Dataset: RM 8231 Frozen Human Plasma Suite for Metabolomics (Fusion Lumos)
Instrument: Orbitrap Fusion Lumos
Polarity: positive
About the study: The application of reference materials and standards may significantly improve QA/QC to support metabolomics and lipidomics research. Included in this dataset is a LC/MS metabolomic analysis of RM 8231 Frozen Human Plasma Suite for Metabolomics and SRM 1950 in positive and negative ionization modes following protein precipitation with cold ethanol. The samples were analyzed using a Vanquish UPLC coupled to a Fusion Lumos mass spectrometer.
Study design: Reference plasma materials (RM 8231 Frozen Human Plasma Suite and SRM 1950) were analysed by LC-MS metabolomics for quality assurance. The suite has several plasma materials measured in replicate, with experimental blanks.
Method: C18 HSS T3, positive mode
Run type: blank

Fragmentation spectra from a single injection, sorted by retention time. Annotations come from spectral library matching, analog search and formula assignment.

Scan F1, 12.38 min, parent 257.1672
257.1671	1.000 [C13H25N2OS+ precursor]
93.0111	0.895
175.0891	0.597 [C7H15N2OS+ (loss of C6H10)]
83.0849	0.220 [C6H11+]
55.0539	0.156 [C4H7+]
229.0006	0.109
88.0751	0.083 [C4H10NO+]
57.0695	0.074 [C4H9+]
75.0007	0.068
243.0159	0.064
81.0693	0.055 [C6H9+]
102.0907	0.053 [C5H12NO+]
95.0849	0.044 [C7H11+]
125.0702	0.039 [C6H9N2O+]
Interpretation: C13H25N2OS+; most likely C13H24N2OS as [M+H]+. No structure assigned. (p = 0.92)

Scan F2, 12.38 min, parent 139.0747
139.0744	1.000 [C8H11O2+ precursor]
97.0639	0.312 [C6H9O+ (loss of C2H2O)]
55.0538	0.259 [C4H7+ (loss of C4H4O2)]
93.0690	0.237 [C7H9+ (loss of CH2O2)]
69.0329	0.200 [C4H5O+ (loss of C4H6O)]
95.0483	0.190 [C6H7O+ (loss of C2H4O)]
79.0535	0.180 [C6H7+ (loss of C2H4O2)]
91.0534	0.141 [C7H7+ (loss of CH4O2)]
67.0536	0.137 [C5H7+ (loss of C3H4O2)]
83.0484	0.118 [C5H7O+ (loss of C3H4O)]
111.0223	0.110
69.0693	0.093 [C5H9+ (loss of C3H2O2)]
55.0174	0.091 [C3H3O+ (loss of C5H8O)]
56.9643	0.090
121.1002	0.081
95.0149	0.076
95.0848	0.072 [C7H11+ (loss of CO2)]
65.0379	0.066 [C5H5+ (loss of C3H6O2)]
Interpretation: C8H11O2+; most likely C8H10O2 as [M+H]+. No structure assigned. (p = 0.91)

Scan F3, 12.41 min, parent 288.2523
88.0750	1.000 [C4H10NO+]
227.1996	0.367 [C14H27O2+ (loss of C2H7NO)]
70.0645	0.220 [C4H8N+]
106.0854	0.220 [C4H12NO2+]
57.0694	0.113 [C4H9+]
116.0699	0.063
71.0851	0.055 [C5H11+]
73.0278	0.044
Interpretation: Putatively Lauryl diethanolamide (C16H33NO3, [M+H]+): CCCCCCCCCCCC(=O)N(CCO)CCO Chain isomers are possible. (Lipids and lipid-like molecules / Fatty Acyls)

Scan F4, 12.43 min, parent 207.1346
105.0691	1.000 [C8H9+]
91.0536	0.758 [C7H7+]
149.0953	0.653 [C10H13O+ (loss of C3H6O)]
179.0328	0.612
119.0844	0.543 [C9H11+ (loss of C4H8O2)]
133.1004	0.484 [C10H13+ (loss of C3H6O2)]
95.0849	0.464 [C7H11+]
79.0537	0.463 [C6H7+]
207.1362	0.462 [C13H19O2+ precursor]
161.0589	0.444
133.0639	0.439 [C9H9O+ (loss of C4H10O)]
93.0691	0.432 [C7H9+]
161.0952	0.403 [C11H13O+ (loss of C2H6O)]
81.0693	0.377 [C6H9+]
107.0482	0.370 [C7H7O+]
147.1160	0.355 [C11H15+ (loss of C2H4O2)]
55.0539	0.355 [C4H7+]
67.0537	0.353 [C5H7+]
Interpretation: Ion formula C13H19O2+; adduct and structure open. (p = 0.92)

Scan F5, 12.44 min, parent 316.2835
88.0750	1.000 [C4H10NO+]
255.2308	0.387 [C16H31O2+ (loss of C2H7NO)]
106.0855	0.240 [C4H12NO2+]
70.0646	0.220 [C4H8N+]
57.0695	0.081 [C4H9+]
95.0847	0.045 [C7H11+]
288.0564	0.044
71.0852	0.044 [C5H11+]
Interpretation: C18H38NO3+; most likely C18H37NO3 as [M+H]+. No structure assigned. Class: Fatty Acyls. (p = 0.95).
Chance of each structure for C18H37NO3 [M+H]+: N,N-bis(2-hydroxyethyl)tetradecanamide, CCCCCCCCCCCCCC(=O)N(CCO)CCO: 54% | none of these: 46%

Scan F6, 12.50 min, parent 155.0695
67.0538	1.000 [C5H7+ (loss of C3H4O3)]
153.0694	0.694
81.0693	0.497 [C6H9+ (loss of C2H2O3)]
55.0539	0.493 [C4H7+]
95.0850	0.447
106.9429	0.442
98.9836	0.400
53.0382	0.380 [C4H5+]
115.0537	0.359
108.9586	0.318
95.0486	0.312 [C6H7O+ (loss of C2H4O2)]
128.0616	0.310
109.1006	0.297
129.0694	0.297
99.0435	0.296 [C5H7O2+ (loss of C3H4O)]
113.0184	0.280
60.9376	0.277
81.0329	0.264 [C5H5O+ (loss of C3H6O2)]
Interpretation: Ion formula C8H11O3+; adduct and structure open. (p = 0.98)

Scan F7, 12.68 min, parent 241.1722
100.1113	1.000 [C6H14N+ (*NC1CCCCC1)]
83.0848	0.754 [C6H11+ (*C1CCCCC1)]
241.1724	0.628 [C13H25N2S+ precursor]
55.0538	0.304 [C4H7+]
77.0161	0.259
159.0942	0.139 [C7H15N2S+ (*NC(=S)NC1CCCCC1)]
59.9898	0.082 [CH2NS+]
142.0676	0.057 [C7H12NS+ (*C(=S)NC1CCCCC1)]
93.0690	0.047
71.0484	0.040
Interpretation: Neutral formula C13H24N2S ([M+H]+); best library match N,N'-Dicyclohexylthiourea, SMILES N(C(=S)NC1CCCCC1)C1CCCCC1. No standard was run, so an isomer is possible.

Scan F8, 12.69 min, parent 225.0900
105.0329	1.000 [C7H5O+]
197.0952	0.826 [C14H13O+ (loss of CO)]
165.0691	0.468 [C13H9+ (loss of C2H4O2)]
95.0486	0.176 [C6H7O+]
225.0900	0.082 [C15H13O2+ precursor]
77.0382	0.075 [C6H5+]
193.0121	0.042
100.1116	0.041
Interpretation: Ion formula C15H13O2+; adduct and structure open. (p = 1.00)
